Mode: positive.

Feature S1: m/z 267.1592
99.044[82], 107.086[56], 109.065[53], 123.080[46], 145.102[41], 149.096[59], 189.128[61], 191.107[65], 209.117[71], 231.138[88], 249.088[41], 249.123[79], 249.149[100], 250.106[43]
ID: Fragment formulas: 249.149 C15H21O3+, 231.138 C15H19O2+, 209.117 C12H17O3+, 99.044 C5H7O2+. The ion is C15H23O4+. Observed at 1.7 min.

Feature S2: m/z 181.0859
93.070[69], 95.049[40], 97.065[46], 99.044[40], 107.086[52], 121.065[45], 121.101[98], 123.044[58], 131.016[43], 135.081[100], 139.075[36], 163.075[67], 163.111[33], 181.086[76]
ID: Main product ions: 163.075 C10H11O2+, 135.081 C9H11O+, 93.070 C7H9+. The ion is C10H13O3+. Observed at 1.3 min.

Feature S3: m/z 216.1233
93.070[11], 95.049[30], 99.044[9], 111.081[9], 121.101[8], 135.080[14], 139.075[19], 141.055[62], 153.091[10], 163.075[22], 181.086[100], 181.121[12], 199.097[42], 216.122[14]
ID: Fragment formulas: 181.086 C10H13O3+, 141.055 C7H9O3+. Ion C10H18NO4+, likely [M+NH4]+ of C10H14O4; structure open. Observed at 1.3 min.

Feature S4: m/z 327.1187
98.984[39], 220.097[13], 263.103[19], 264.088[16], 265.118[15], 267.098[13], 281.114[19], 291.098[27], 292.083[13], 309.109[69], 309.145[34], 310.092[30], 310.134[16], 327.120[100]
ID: Assigned ions: 310.092 C14H16NO7+, 309.109 C14H17N2O6+, 291.098 C14H15N2O5+, 281.114 C13H17N2O5+, 265.118 C13H17N2O4+, 263.103 C13H15N2O4+. The ion is C14H19N2O7+. Observed at 1.1 min.

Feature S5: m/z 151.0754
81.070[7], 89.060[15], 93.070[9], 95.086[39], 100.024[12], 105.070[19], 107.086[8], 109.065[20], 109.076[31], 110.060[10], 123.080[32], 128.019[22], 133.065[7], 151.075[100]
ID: The ion is C9H11O2+. Observed at 1.6 min.

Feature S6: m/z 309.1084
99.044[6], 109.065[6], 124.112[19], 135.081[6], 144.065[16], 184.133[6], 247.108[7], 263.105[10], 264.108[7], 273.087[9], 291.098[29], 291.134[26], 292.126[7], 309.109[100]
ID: Fragment formulas: 291.098 C14H15N2O5+, 273.087 C14H13N2O4+, 247.108 C13H15N2O3+, 144.065 C6H10NO3+, 135.081 C9H11O+, 124.112 C8H14N+. The ion is C14H17N2O6+. Observed at 1.1 min.

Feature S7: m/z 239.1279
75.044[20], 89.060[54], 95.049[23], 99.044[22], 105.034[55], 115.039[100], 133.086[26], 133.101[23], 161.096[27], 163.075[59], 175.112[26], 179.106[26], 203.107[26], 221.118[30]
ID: Fragment formulas: 221.118 C13H17O3+, 163.075 C10H11O2+, 161.096 C11H13O+, 115.039 C5H7O3+, 105.034 C7H5O+, 89.060 C4H9O2+. Ion C13H19O4+, likely [M+H]+ of C13H18O4; structure open. Observed at 1.4 min.

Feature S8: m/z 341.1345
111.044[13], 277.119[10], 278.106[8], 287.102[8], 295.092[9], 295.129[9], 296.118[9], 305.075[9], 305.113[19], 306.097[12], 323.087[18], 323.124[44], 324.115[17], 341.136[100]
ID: Peaks explained: 323.124 C15H19N2O6+, 306.097 C15H16NO6+, 305.113 C15H17N2O5+, 295.092 C13H15N2O6+, 277.119 C14H17N2O4+, 111.044 C6H7O2+. The ion is C15H21N2O7+. Observed at 1.2 min.

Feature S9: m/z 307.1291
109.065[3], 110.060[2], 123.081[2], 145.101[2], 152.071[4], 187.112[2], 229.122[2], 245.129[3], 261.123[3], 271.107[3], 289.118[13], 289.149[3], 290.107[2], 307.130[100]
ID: Assigned ions: 289.118 C15H17N2O4+, 152.071 C8H10NO2+, 109.065 C7H9O+. Tentative composition C15H19N2O5+. May be an in-source fragment. Observed at 1.5 min.

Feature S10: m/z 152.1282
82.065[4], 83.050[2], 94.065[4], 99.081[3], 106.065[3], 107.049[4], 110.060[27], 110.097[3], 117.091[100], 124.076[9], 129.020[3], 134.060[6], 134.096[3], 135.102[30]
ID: Ion C6H18NO3+, likely [M+NH4]+ of C6H14O3; structure open. Observed at 1.7 min.
Chance of each structure for C6H14O3 [M+NH4]+: Trimethylolpropane, CCC(CO)(CO)CO 0.25 | 1,1'-oxydi-2-propanol, CC(O)COCC(C)O 0.13 | 3-(3-hydroxypropoxy)propan-1-ol, OCCCOCCCO 0.03 | other 0.59

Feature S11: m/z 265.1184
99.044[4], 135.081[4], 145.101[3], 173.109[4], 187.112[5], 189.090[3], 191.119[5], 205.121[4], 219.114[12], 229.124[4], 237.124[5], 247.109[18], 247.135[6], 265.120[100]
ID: The ion is C13H17N2O4+. Observed at 1.6 min.

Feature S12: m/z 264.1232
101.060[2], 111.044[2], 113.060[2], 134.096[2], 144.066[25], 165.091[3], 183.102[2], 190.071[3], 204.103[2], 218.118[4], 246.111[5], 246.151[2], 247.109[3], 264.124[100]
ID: Fragments: 218.118 C13H16NO2+, 165.091 C10H13O2+, 144.066 C6H10NO3+. The ion is C14H18NO4+. Observed at 1.1 min.

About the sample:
Source given for the study: environmental samples
Acquired on: Q Exactive
Preparation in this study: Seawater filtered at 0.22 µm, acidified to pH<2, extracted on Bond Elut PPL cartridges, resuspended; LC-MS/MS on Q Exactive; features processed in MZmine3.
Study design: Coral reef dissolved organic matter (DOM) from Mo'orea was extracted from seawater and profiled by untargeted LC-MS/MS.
Method: Q Exactive LC-MS/MS, PPL extract
Setting: coral reef, Mo'orea
Material: seawater DOM (PPL extract)
Project: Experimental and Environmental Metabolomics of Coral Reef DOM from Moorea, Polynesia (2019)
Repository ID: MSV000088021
